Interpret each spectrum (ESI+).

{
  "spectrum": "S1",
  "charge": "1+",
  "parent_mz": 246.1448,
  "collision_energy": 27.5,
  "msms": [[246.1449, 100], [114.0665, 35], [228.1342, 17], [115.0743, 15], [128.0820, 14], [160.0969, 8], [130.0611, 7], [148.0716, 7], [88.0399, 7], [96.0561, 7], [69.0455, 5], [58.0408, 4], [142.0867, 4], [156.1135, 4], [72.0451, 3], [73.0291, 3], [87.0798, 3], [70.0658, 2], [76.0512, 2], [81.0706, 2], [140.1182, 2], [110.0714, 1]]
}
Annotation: The ion is C10H20N3O4+.
Peaks:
- 246.1449 = precursor
- 228.1342 = C10H18N3O3+
- 160.0969 = C7H14NO3+
- 156.1135 = C7H14N3O+
- 148.0716 = C4H10N3O3+
- 142.0867 = C7H12NO2+
- 140.1182 = C7H14N3+
- 130.0611 = C4H8N3O2+
- 128.0820 = C5H10N3O+
- 114.0665 = C4H8N3O+
- 96.0561 = C4H6N3+
- 88.0399 = C3H6NO2+
- 87.0798 = C5H11O+
- 81.0706 = C6H9+
- 73.0291 = C3H5O2+
- 72.0451 = C3H6NO+
- 70.0658 = C4H8N+
- 69.0455 = C3H5N2+

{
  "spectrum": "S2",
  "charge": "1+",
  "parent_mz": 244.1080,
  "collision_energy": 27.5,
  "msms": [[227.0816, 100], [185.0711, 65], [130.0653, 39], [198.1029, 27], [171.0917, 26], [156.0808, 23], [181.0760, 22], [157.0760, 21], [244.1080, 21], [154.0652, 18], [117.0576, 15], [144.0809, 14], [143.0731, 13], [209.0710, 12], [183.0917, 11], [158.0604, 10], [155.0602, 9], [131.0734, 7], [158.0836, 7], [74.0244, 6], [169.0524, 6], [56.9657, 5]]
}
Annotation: Likely formula C13H13N3O2 ([M+H]+, ion C13H14N3O2+). Class: Indoles and derivatives.
Ranked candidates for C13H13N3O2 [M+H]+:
- 13% N#CCn1cc(CC(N)C(=O)O)c2ccccc21 (in silico)
- 87% none of these
Peaks:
- 244.1080 = precursor
- 227.0816 = C13H11N2O2+
- 209.0710 = C13H9N2O+
- 198.1029 = C12H12N3+
- 185.0711 = C11H9N2O+
- 183.0917 = C12H11N2+
- 181.0760 = C12H9N2+
- 171.0917 = C11H11N2+
- 158.0604 = C10H8NO+
- 157.0760 = C10H9N2+
- 156.0808 = C11H10N+
- 155.0602 = C10H7N2+
- 154.0652 = C11H8N+
- 144.0809 = C10H10N+
- 143.0731 = C10H9N+•
- 130.0653 = C9H8N+
- 117.0576 = C8H7N+•
- 74.0244 = C2H4NO2+

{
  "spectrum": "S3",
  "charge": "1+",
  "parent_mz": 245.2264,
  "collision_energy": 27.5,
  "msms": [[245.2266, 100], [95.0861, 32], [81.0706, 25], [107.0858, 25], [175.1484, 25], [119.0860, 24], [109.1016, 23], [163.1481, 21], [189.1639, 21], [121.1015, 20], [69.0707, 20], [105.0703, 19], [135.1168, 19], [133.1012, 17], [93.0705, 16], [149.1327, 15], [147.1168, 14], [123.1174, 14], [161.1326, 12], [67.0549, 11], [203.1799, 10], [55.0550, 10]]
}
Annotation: The ion is C18H29+.
Ranked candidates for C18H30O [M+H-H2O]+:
- 44% octadeca-7,9,12,15-tetraen-6-ol, CCC=CCC=CCC=CC=CC(O)CCCCC
- 6% octadeca-3,6,10,12-tetraen-9-ol, CCC=CCC=CCC(O)C=CC=CCCCCC
- 4% octadeca-4,6,9,12-tetraen-3-ol, CCCCCC=CCC=CCC=CC=CC(O)CC
- 46% none of these
Peaks:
- 245.2266 = precursor
- 203.1799 = C15H23+
- 189.1639 = C14H21+
- 175.1484 = C13H19+
- 163.1481 = C12H19+
- 161.1326 = C12H17+
- 149.1327 = C11H17+
- 147.1168 = C11H15+
- 135.1168 = C10H15+
- 133.1012 = C10H13+
- 123.1174 = C9H15+
- 121.1015 = C9H13+
- 119.0860 = C9H11+
- 109.1016 = C8H13+
- 107.0858 = C8H11+
- 105.0703 = C8H9+
- 95.0861 = C7H11+
- 93.0705 = C7H9+
- 81.0706 = C6H9+
- 69.0707 = C5H9+
- 67.0549 = C5H7+
- 55.0550 = C4H7+

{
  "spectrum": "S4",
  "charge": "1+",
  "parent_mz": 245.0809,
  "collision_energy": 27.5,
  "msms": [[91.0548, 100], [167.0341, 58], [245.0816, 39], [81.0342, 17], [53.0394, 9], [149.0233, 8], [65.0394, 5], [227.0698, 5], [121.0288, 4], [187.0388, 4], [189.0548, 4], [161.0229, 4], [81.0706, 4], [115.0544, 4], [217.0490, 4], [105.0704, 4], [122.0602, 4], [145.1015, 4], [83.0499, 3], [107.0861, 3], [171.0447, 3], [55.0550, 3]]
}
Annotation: Likely formula C14H12O4 ([M+H]+, ion C14H13O4+).
Peaks:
- 245.0816 = precursor
- 227.0698 = C14H11O3+
- 187.0388 = C11H7O3+
- 167.0341 = C8H7O4+
- 149.0233 = C8H5O3+
- 121.0288 = C7H5O2+
- 91.0548 = C7H7+
- 81.0342 = C5H5O+
- 65.0394 = C5H5+
- 53.0394 = C4H5+

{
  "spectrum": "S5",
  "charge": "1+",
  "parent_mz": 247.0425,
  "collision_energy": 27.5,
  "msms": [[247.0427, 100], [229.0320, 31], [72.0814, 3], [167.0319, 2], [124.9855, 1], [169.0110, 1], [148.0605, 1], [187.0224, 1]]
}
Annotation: Likely formula C7H12O8 ([M+Na]+, ion C7H12NaO8+).
Ranked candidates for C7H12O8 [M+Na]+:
- 6% 2,3,4,5-tetrahydroxy-6-methoxy-6-oxohexanoic acid, COC(=O)C(O)C(O)C(O)C(O)C(=O)O (in silico)
- 5% 3,4,5,6-tetrahydroxy-3-methoxyoxane-2-carboxylic acid, COC1(O)C(C(=O)O)OC(O)C(O)C1O
- 89% none of these
Peaks:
- 247.0427 = precursor
- 229.0320 = C7H10NaO7+
- 167.0319 = C6H8NaO4+

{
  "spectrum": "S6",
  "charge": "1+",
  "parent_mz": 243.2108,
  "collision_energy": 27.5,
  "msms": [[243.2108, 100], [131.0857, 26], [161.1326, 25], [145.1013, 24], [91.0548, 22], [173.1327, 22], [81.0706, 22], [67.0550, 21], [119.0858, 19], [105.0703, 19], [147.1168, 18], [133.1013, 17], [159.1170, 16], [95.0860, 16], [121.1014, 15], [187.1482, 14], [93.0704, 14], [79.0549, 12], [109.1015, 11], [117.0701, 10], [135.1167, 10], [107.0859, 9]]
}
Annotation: The ion is C18H27+.
Peaks:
- 243.2108 = precursor
- 187.1482 = C14H19+
- 173.1327 = C13H17+
- 161.1326 = C12H17+
- 159.1170 = C12H15+
- 147.1168 = C11H15+
- 145.1013 = C11H13+
- 135.1167 = C10H15+
- 133.1013 = C10H13+
- 131.0857 = C10H11+
- 121.1014 = C9H13+
- 119.0858 = C9H11+
- 117.0701 = C9H9+
- 109.1015 = C8H13+
- 107.0859 = C8H11+
- 105.0703 = C8H9+
- 95.0860 = C7H11+
- 93.0704 = C7H9+
- 91.0548 = C7H7+
- 81.0706 = C6H9+
- 79.0549 = C6H7+
- 67.0550 = C5H7+

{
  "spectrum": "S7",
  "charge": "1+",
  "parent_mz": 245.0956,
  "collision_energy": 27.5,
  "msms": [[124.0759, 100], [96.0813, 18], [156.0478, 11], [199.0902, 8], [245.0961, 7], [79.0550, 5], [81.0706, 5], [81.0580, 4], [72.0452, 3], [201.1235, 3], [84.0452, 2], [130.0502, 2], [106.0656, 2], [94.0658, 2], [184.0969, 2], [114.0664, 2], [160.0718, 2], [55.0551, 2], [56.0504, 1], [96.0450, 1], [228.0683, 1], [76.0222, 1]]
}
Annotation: Likely formula C10H16N2O3S ([M+H]+, ion C10H17N2O3S+). Class: Carboxylic acids and derivatives.
Ranked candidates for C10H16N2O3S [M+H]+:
- 16% NC(CSC1CC(=O)N2CCCC12)C(=O)O (in silico)
- 3% CCC(C)(O)C(=CC#N)SCC(N)C(=O)O
- 81% none of these
Peaks:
- 245.0961 = precursor
- 199.0902 = C9H15N2OS+
- 156.0478 = C7H10NOS+
- 124.0759 = C7H10NO+
- 96.0813 = C6H10N+
- 81.0706 = C6H9+
- 79.0550 = C6H7+

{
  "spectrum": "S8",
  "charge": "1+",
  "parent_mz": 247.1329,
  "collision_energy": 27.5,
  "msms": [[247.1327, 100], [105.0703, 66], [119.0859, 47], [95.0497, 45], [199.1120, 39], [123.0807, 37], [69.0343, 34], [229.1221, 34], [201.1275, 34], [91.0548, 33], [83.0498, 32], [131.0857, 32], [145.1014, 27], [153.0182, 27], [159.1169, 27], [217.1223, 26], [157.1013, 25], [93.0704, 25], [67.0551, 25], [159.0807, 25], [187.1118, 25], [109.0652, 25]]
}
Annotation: The ion is C15H19O3+.
Peaks:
- 247.1327 = precursor
- 229.1221 = C15H17O2+
- 217.1223 = C14H17O2+
- 201.1275 = C14H17O+
- 199.1120 = C14H15O+
- 187.1118 = C13H15O+
- 159.1169 = C12H15+
- 159.0807 = C11H11O+
- 157.1013 = C12H13+
- 145.1014 = C11H13+
- 131.0857 = C10H11+
- 123.0807 = C8H11O+
- 119.0859 = C9H11+
- 109.0652 = C7H9O+
- 105.0703 = C8H9+
- 95.0497 = C6H7O+
- 93.0704 = C7H9+
- 91.0548 = C7H7+
- 83.0498 = C5H7O+
- 69.0343 = C4H5O+
- 67.0551 = C5H7+

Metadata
Species named by the depositors: Wisteria sinensis
MS platform: Q Exactive
Study: Reference metabolome of Wisteria sinensis, several tissues, redundant spectra removed
